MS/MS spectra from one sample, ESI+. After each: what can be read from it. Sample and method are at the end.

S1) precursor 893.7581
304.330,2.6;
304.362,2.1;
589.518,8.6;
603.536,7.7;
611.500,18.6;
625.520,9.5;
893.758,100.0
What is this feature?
No confident match or formula. Observed at 507 s.

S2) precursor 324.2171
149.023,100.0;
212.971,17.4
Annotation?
Ion formula C18H30NO4+; adduct and structure open. Observed at 488 s.
Peak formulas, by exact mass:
  149.023 C8H5O3+

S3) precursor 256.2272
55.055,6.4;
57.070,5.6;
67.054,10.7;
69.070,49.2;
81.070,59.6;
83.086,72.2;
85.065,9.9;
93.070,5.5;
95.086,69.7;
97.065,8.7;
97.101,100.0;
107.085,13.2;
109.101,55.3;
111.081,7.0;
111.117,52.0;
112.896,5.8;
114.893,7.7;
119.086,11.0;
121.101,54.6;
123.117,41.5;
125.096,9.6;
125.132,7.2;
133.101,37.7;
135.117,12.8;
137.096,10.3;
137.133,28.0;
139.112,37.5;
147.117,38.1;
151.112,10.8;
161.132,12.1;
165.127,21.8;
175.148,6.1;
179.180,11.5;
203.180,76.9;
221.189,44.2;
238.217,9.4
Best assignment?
Ion formula C15H30NO2+; adduct and structure open. Observed at 442 s.
Peak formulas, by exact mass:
  238.217 C15H28NO+
  221.189 C15H25O+
  203.180 C15H23+
  179.180 C13H23+
  175.148 C13H19+
  161.132 C12H17+
  139.112 C9H15O+
  137.133 C10H17+
  137.096 C9H13O+
  135.117 C10H15+
  133.101 C10H13+
  125.132 C9H17+
  125.096 C8H13O+
  123.117 C9H15+
  121.101 C9H13+
  119.086 C9H11+
  111.117 C8H15+
  111.081 C7H11O+
  109.101 C8H13+
  107.085 C8H11+
  97.101 C7H13+
  97.065 C6H9O+
  95.086 C7H11+
  93.070 C7H9+
  85.065 C5H9O+
  83.086 C6H11+
  81.070 C6H9+
  69.070 C5H9+
  67.054 C5H7+
  57.070 C4H9+
  55.055 C4H7+

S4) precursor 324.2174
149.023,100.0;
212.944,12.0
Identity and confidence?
Ion formula C18H30NO4+; adduct and structure open. Observed at 868 s.
Peak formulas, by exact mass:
  149.023 C8H5O3+

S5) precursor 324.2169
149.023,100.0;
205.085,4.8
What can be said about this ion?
Ion formula C18H30NO4+; adduct and structure open. Class: Benzene and substituted derivatives. Observed at 503 s.
Peak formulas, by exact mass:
  149.023 C8H5O3+

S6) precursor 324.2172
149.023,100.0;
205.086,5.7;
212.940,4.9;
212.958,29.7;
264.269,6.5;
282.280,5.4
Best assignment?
Ion formula C18H30NO4+; adduct and structure open. Observed at 594 s.
Peak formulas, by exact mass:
  149.023 C8H5O3+

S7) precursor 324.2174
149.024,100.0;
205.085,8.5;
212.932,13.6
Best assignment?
Ion formula C18H30NO4+; adduct and structure open. Observed at 853 s.
Peak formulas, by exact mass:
  149.024 C8H5O3+

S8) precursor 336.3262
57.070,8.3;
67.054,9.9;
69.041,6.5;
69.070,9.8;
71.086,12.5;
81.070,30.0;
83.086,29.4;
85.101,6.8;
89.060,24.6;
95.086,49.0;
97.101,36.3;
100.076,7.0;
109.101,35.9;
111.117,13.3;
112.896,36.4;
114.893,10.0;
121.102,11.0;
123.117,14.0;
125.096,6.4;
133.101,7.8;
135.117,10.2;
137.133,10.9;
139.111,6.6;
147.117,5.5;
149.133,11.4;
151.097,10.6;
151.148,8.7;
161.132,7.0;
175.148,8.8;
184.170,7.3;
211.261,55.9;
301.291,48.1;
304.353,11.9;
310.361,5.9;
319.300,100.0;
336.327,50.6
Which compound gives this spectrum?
Ion formula C22H42NO+; adduct and structure open. Observed at 442 s.
Peak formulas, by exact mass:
  336.327 C22H42NO+ precursor
  319.300 C22H39O+
  301.291 C22H37+
  184.170 C11H22NO+
  175.148 C13H19+
  161.132 C12H17+
  151.148 C11H19+
  149.133 C11H17+
  147.117 C11H15+
  139.111 C9H15O+
  137.133 C10H17+
  135.117 C10H15+
  133.101 C10H13+
  125.096 C8H13O+
  123.117 C9H15+
  121.102 C9H13+
  111.117 C8H15+
  109.101 C8H13+
  100.076 C5H10NO+
  97.101 C7H13+
  95.086 C7H11+
  85.101 C6H13+
  83.086 C6H11+
  81.070 C6H9+
  71.086 C5H11+
  69.070 C5H9+
  67.054 C5H7+
  57.070 C4H9+

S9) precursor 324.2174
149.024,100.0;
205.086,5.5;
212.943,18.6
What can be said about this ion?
Ion formula C18H30NO4+; adduct and structure open. Observed at 899 s.
Peak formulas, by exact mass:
  149.024 C8H5O3+

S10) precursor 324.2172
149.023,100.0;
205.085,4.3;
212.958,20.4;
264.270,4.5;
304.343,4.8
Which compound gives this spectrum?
Ion formula C18H30NO4+; adduct and structure open. Observed at 579 s.
Peak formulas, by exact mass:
  149.023 C8H5O3+

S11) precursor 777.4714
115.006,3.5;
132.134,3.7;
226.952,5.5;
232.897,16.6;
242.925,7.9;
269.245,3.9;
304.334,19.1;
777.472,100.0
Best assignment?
Not annotated. Observed at 456 s.

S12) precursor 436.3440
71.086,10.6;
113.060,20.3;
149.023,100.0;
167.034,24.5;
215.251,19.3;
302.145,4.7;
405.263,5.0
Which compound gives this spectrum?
Ion formula C26H46NO4+; adduct and structure open. Class: Benzene and substituted derivatives. Observed at 847 s.
Peak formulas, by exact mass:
  167.034 C8H7O4+
  149.023 C8H5O3+
  113.060 C6H9O2+
  71.086 C5H11+

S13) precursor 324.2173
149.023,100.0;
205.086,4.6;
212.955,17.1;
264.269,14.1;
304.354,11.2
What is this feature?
Ion formula C18H30NO4+; adduct and structure open. Observed at 564 s.
Peak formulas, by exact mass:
  149.023 C8H5O3+

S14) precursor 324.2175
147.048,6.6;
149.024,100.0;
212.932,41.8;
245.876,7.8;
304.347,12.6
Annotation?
Ion formula C18H30NO4+; adduct and structure open. Class: Benzene and substituted derivatives. Observed at 808 s.
Peak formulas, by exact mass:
  149.024 C8H5O3+

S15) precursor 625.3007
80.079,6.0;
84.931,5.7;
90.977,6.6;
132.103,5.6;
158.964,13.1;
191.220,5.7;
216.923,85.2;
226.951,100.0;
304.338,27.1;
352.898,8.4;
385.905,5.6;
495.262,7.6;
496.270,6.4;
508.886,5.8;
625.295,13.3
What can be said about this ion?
No annotation. Observed at 458 s.

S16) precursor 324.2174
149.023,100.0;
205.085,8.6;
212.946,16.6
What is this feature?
Ion formula C18H30NO4+; adduct and structure open. Class: Benzene and substituted derivatives. Observed at 883 s.
Peak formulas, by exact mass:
  149.023 C8H5O3+

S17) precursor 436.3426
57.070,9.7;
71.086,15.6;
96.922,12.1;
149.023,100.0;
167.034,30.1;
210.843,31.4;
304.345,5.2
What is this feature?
Ion C26H46NO4+, likely [M+NH4]+ of C26H42O4; structure open. Observed at 469 s.
Peak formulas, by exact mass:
  167.034 C8H7O4+
  149.023 C8H5O3+
  71.086 C5H11+
  57.070 C4H9+
Structure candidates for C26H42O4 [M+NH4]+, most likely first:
  Dinonyl phthalate, CCCCCCCCCOC(=O)c1ccccc1C(=O)OCCCCCCCCC 0.11
  Octyl decyl phthalate, CCCCCCCCCCOC(=O)c1ccccc1C(=O)OCCCCCCCC 0.05
  1-O-heptyl 2-O-undecyl benzene-1,2-dicarboxylate, CCCCCCCCCCCOC(=O)c1ccccc1C(=O)OCCCCCCC 0.04
  bis(2-ethylheptyl) benzene-1,2-dicarboxylate, CCCCCC(CC)COC(=O)c1ccccc1C(=O)OCC(CC)CCCCC 0.03
  not listed 0.77

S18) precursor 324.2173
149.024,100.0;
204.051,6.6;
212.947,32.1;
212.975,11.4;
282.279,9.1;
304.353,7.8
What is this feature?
Ion formula C18H30NO4+; adduct and structure open. Observed at 624 s.
Peak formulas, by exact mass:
  149.024 C8H5O3+

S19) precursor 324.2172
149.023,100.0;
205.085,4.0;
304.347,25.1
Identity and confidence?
Ion formula C18H30NO4+; adduct and structure open. Observed at 473 s.
Peak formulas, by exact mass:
  149.023 C8H5O3+

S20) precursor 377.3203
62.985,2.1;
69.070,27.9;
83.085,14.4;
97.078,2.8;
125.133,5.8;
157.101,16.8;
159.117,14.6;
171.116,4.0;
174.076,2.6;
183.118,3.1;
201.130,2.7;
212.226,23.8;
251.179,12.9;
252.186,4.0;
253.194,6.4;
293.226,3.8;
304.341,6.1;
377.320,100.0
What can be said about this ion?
Ion formula C28H41+; adduct and structure open. Class: Steroids and steroid derivatives. Observed at 509 s.
Peak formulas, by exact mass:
  377.320 C28H41+ precursor
  293.226 C22H29+
  253.194 C19H25+
  251.179 C19H23+
  171.116 C13H15+
  159.117 C12H15+
  157.101 C12H13+
  125.133 C9H17+
  83.085 C6H11+
  69.070 C5H9+

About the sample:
Source: Komagataella phaffii
Acquired on: Q Exactive HF
Preparation in this study: Yeast lipid extract; 2D LC with HILIC (BEH Amide) void volume passed to RP (HSS T3) column; Q Exactive HF, data-dependent MS/MS, positive mode.
Study design: Lipidomics of the yeast Komagataella phaffii was used as a benchmark material to validate lipid class quantification. Six replicate data-dependent runs were acquired with two-dimensional HILIC and reverse-phase LC-MS/MS in positive ion mode. There are no experimental groups to compare.
Material: yeast cells lipid extract
Method: 2D HILIC-RP LC-MS/MS, positive mode, Q Exactive HF, data-dependent
Title: Komagataella phaffii lipids 2D RP HILIC
Tags: yeast, RP, HILIC, lipids
